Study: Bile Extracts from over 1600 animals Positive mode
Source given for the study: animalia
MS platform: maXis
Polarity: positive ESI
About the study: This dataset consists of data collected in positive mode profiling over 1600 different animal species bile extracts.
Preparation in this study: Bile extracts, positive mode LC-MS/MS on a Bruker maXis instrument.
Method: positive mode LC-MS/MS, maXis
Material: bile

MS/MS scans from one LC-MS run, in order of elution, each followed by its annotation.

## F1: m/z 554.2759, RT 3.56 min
148.004 <1.00> <C2H7NNaO3S+>,
184.073 <0.12>,
335.232 <0.12>,
357.215 <0.10>,
375.228 <0.08>,
393.238 <0.13>,
409.239 <0.07>,
411.204 <0.06> <C18H35O8S+>,
411.252 <0.18>,
412.262 <0.09>,
427.244 <0.06>,
429.260 <0.30>,
430.261 <0.15>,
460.235 <0.07>,
482.234 <0.32>,
483.232 <0.12>,
500.239 <0.19>,
516.212 <0.07>,
518.253 <0.17>,
519.262 <0.07>,
534.212 <0.06>,
536.264 <0.14> <C26H43NNaO7S+ loss of H2O>
Result: C26H45NNaO8S+; most likely C26H45NO8S as [M+Na]+. No structure assigned. Class: Steroids and steroid derivatives. Estimated probability 0.92.
Possible structures for C26H45NO8S [M+Na]+ (probability): 0.08 CC(CCC(=O)NCCS(=O)(=O)O)C1CCC2C3C(O)C(O)C4CC(O)CCC4(C)C3CC(O)C12C (in silico); 0.04 CC(CCC(=O)NCCS(=O)(=O)O)C1CCC2C3C(O)CC4C(O)C(O)CCC4(C)C3CC(O)C12C; 0.88 other

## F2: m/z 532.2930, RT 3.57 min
126.022 <0.34> <C2H8NO3S+>,
157.101 <0.15> <C12H13+>,
159.115 <0.11> <C12H15+>,
183.115 <0.14> <C14H15+>,
197.132 <0.15> <C15H17+>,
199.147 <0.17> <C15H19+>,
208.063 <0.28> <C7H14NO4S+>,
209.133 <0.33> <C16H17+>,
211.148 <0.19> <C16H19+>,
223.150 <0.13> <C14H23S+>,
225.162 <0.19> <C17H21+>,
227.143 <0.44> <C16H19O+>,
235.146 <0.17> <C18H19+>,
253.159 <0.29> <C18H21O+>,
317.223 <0.45> <C24H29+>,
318.229 <0.13>,
335.236 <1.00> <C24H31O+>,
336.239 <0.30>,
353.245 <0.13> <C24H33O2+>,
460.251 <0.51> <C26H38NO4S+ loss of H8O4>,
461.254 <0.18>,
478.258 <0.13> <C26H40NO5S+ loss of 3 H2O>
Result: C26H46NO8S+; most likely C26H45NO8S as [M+H]+. No structure assigned. Estimated probability 0.99.
Possible structures for C26H45NO8S [M+H]+ (probability): 0.04 CC(CCC(=O)NCCS(=O)(=O)O)C1CCC2(O)C3C(O)CC4CC(O)CC(O)C4(C)C3CCC12C; 0.03 CC(CCC(=O)NCCS(=O)(=O)O)C1CCC2C3C(O)C(O)C4CC(O)CCC4(C)C3CC(O)C12C (in silico); 0.03 CC(CCC(=O)NCCS(=O)(=O)O)C1CCC2C3C(O)CC4CC(O)CC(O)C4(C)C3CC(O)C12C (in silico); 0.90 other

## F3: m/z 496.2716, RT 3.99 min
126.021 <0.32> <C2H8NO3S+>,
183.118 <0.15> <C14H15+>,
185.134 <0.11> <C11H21S+>,
199.149 <0.26> <C15H19+>,
200.154 <0.11>,
208.066 <0.19>,
209.131 <0.26> <C16H17+>,
211.148 <0.11> <C16H19+>,
225.163 <0.15> <C17H21+>,
227.144 <0.45>,
228.148 <0.11>,
235.146 <0.23> <C18H19+>,
253.159 <0.19> <C18H21O+>,
293.225 <0.11> <C22H29+>,
307.244 <0.13> <C20H35S+>,
317.225 <0.28> <C24H29+>,
318.231 <0.11>,
335.235 <1.00> <C24H31O+>,
336.240 <0.32>,
353.244 <0.31> <C24H33O2+>,
460.247 <0.23> <C26H38NO4S+ loss of 2 H2O>,
478.261 <0.19> <C26H40NO5S+ loss of H2O>
Result: Composition C26H42NO6S+; not identified further. Estimated probability 1.00.

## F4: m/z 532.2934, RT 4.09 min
126.021 <0.59> <C2H8NO3S+>,
148.005 <0.23> <C4H6NO3S+>,
184.073 <0.18>,
197.135 <0.30> <C12H21S+>,
199.151 <0.23> <C12H23S+>,
208.061 <0.54> <C10H10NO4+>,
209.133 <0.24>,
211.145 <0.23>,
225.129 <0.21>,
225.162 <0.22> <C17H21+>,
227.145 <0.35> <C13H23OS+>,
253.154 <0.25>,
317.224 <0.30> <C24H29+>,
333.219 <0.18> <C24H29O+>,
335.238 <1.00>,
336.242 <0.26>,
351.227 <0.20>,
353.245 <0.38> <C24H33O2+>,
411.243 <0.19>,
460.254 <0.55> <C26H38NO4S+ loss of H8O4>,
461.257 <0.28> <C23H41O7S+ loss of C3H5NO>,
478.261 <0.76> <C26H40NO5S+ loss of 3 H2O>
Result: Composition C26H46NO8S+; not identified further. Estimated probability 1.00.

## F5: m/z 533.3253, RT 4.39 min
109.096 <0.06>,
126.023 <0.16> <C2H8NO3S+>,
148.003 <0.07>,
159.118 <0.12>,
184.074 <0.16>,
185.133 <0.06> <C14H17+>,
199.147 <0.09> <C15H19+>,
208.058 <0.13> <C10H10NO4+>,
209.132 <0.12>,
213.162 <0.07> <C16H21+>,
223.152 <0.07>,
227.146 <0.21> <C13H23OS+>,
319.231 <0.13> <C17H35O3S+>,
337.248 <0.46> <C19H33N2O3+>,
338.254 <0.13>,
352.157 <0.07>,
404.259 <0.09> <C24H38NO2S+>,
462.263 <1.00>,
463.268 <0.30>,
464.280 <0.08>,
480.260 <0.08>,
518.225 <0.06>
Result: [M+NH4]+ of C26H45NO7S: Taurocholic acid, CC(CCC(=O)NCCS(=O)(=O)O)C1CCC2C3C(O)CC4CC(O)CCC4(C)C3CC(O)C12C, or an isomer much like it. Estimated probability 0.96.
Possible structures for C26H45NO7S [M+NH4]+ (probability): 0.48 Taurocholic acid, CC(CCC(=O)NCCS(=O)(=O)O)C1CCC2C3C(O)CC4CC(O)CCC4(C)C3CC(O)C12C; 0.15 CC(CCC(=O)NCCS(=O)(=O)O)C1CCC2C3(O)CCC4CC(O)CCC4(C)C3CC(O)C12C; 0.06 CC(CCC(=O)NCCS(=O)(=O)O)C1CCC2(O)C3C(O)CC4CC(O)CCC4(C)C3CCC12C; 0.06 CC(CCC(=O)NCCS(=O)(=O)O)C1CCC2C3CC(O)C4CC(O)CCC4(C)C3CC(O)C12C; 0.05 CC1CC(O)CC2CC(O)C3C(CC(O)C4(C)C(C(C)CCC(=O)NCCS(=O)(=O)O)CCC34)C12; 0.20 other

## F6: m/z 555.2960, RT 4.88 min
184.072 <0.08>,
250.108 <0.04>,
439.315 <0.19>,
440.322 <0.05>,
457.328 <0.60> <C27H46NaO4+ loss of H2O4S>,
458.332 <0.17>,
475.336 <1.00> <C27H48NaO5+ loss of SO3>,
476.341 <0.32>,
477.339 <0.06>,
502.297 <0.06>,
504.302 <0.04>,
520.309 <0.04>
Result: C27H48NaO8S+; most likely C27H48O8S as [M+Na]+. No structure assigned. Estimated probability 0.96.

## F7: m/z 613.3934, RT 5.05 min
135.115 <0.07> <C10H15+>,
141.018 <0.14> <C6H5O4+>,
147.112 <0.06>,
161.133 <0.08> <C12H17+>,
163.149 <0.06>,
175.148 <0.09> <C13H19+>,
184.074 <0.06>,
189.163 <0.11> <C14H21+>,
201.164 <0.09> <C15H21+>,
203.179 <0.14> <C15H23+>,
215.178 <0.17> <C16H23+>,
217.196 <0.06> <C16H25+>,
229.195 <0.09> <C17H25+>,
243.212 <0.09> <C18H27+>,
255.209 <0.14> <C19H27+>,
257.224 <0.08> <C19H29+>,
273.222 <0.08> <C19H29O+>,
365.317 <0.26>,
381.313 <0.06>,
383.327 <1.00> <C27H43O+>,
384.334 <0.28>,
401.341 <0.06> <C27H45O2+>
Result: C33H57O10+; most likely C33H56O10 as [M+H]+. No structure assigned. Estimated probability 0.96.

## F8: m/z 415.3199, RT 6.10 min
143.083 <0.12>,
145.104 <0.18>,
155.085 <0.17> <C12H11+>,
159.115 <0.13> <C12H15+>,
171.117 <0.16> <C13H15+>,
173.097 <0.39> <C12H13O+>,
183.116 <0.18> <C14H15+>,
184.077 <0.14>,
197.132 <0.12> <C15H17+>,
209.133 <0.26> <C16H17+>,
210.142 <0.14>,
211.145 <0.18>,
223.149 <0.14> <C17H19+>,
267.170 <0.21>,
301.137 <0.14>,
321.257 <0.51> <C24H33+ loss of C3H10O3>,
379.295 <1.00> <C27H39O+ loss of 2 H2O>,
380.302 <0.19>,
397.306 <0.25> <C27H41O2+ loss of H2O>,
398.316 <0.19>,
413.265 <0.19>,
415.324 <0.17> <C27H43O3+ precursor>
Result: Composition C27H43O3+; not identified further. Estimated probability 0.98.
